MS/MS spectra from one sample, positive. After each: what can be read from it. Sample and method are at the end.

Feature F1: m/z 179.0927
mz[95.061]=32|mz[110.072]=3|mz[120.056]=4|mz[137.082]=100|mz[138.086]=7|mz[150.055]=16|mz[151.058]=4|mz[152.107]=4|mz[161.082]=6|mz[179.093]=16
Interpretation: Tentative composition C8H11N4O+. Observed at 30 s.
Fragment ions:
179.093 = C8H11N4O+ (precursor)
161.082 = C8H9N4+ loss of H2O
150.055 = C6H6N4O+•
137.082 = C6H9N4+ loss of C2H2O
120.056 = C6H6N3+ loss of C2H5NO
95.061 = C5H7N2+ loss of C3H4N2O

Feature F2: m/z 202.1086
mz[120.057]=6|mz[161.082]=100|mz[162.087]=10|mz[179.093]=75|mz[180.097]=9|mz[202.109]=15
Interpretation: The ion is C10H12N5+. Observed at 31 s.
Fragment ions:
202.109 = C10H12N5+ (precursor)
161.082 = C8H9N4+ loss of C2H3N

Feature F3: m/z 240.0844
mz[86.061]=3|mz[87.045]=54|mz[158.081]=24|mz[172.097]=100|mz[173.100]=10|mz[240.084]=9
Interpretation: Likely formula C9H15NO5 ([M+Na]+, ion C9H15NNaO5+). Another ion of the same compound would help confirm this. Observed at 33 s.
Fragment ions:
240.084 = C9H15NNaO5+ (precursor)
172.097 = C8H14NO3+ loss of CHNaO2
158.081 = C7H12NO3+ loss of C2H3NaO2
87.045 = C4H7O2+

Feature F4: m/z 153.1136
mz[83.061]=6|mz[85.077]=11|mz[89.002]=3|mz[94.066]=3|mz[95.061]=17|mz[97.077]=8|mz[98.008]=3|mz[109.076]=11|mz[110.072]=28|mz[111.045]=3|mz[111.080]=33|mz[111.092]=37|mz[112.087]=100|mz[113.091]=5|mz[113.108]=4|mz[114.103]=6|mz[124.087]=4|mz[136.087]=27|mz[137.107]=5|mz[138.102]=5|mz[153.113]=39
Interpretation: The ion is C7H13N4+. Observed at 35 s.
Fragment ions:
153.113 = C7H13N4+ (precursor)
136.087 = C7H10N3+ loss of NH3
124.087 = C6H10N3+ loss of CH3N
114.103 = C5H12N3+ loss of C2HN
112.087 = C5H10N3+ loss of C2H3N
111.092 = C6H11N2+ loss of CH2N2
110.072 = C5H8N3+ loss of C2H5N
109.076 = C6H9N2+ loss of CH4N2
97.077 = C5H9N2+ loss of C2H4N2
95.061 = C5H7N2+ loss of C2H6N2
85.077 = C4H9N2+ loss of C3H4N2
83.061 = C4H7N2+ loss of C3H6N2

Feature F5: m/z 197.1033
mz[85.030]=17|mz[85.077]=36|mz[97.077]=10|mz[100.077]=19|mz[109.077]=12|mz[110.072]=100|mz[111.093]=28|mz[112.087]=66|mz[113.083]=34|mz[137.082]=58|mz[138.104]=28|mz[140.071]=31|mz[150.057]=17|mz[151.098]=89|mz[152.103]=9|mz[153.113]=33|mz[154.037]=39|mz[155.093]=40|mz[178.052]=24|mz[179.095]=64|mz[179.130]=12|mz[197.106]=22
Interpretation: The ion is C8H13N4O2+. Another ion of the same compound would help confirm this. Observed at 36 s.
Fragment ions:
197.106 = C8H13N4O2+ (precursor)
155.093 = C6H11N4O+ loss of C2H2O
153.113 = C7H13N4+ loss of CO2
151.098 = C7H11N4+ loss of CH2O2
140.071 = C7H10NO2+ loss of CH3N3
137.082 = C6H9N4+ loss of C2H4O2
113.083 = C4H9N4+ loss of C4H4O2
112.087 = C5H10N3+ loss of C3H3NO2
111.093 = C6H11N2+ loss of C2H2N2O2
110.072 = C5H8N3+ loss of C3H5NO2
109.077 = C6H9N2+ loss of C2H4N2O2
100.077 = C5H10NO+ loss of C3H3N3O
97.077 = C5H9N2+
85.077 = C4H9N2+
85.030 = C4H5O2+

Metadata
Mass spectrometer: Q-Exactive
Sample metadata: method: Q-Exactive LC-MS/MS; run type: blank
Study: 3D-Maize I
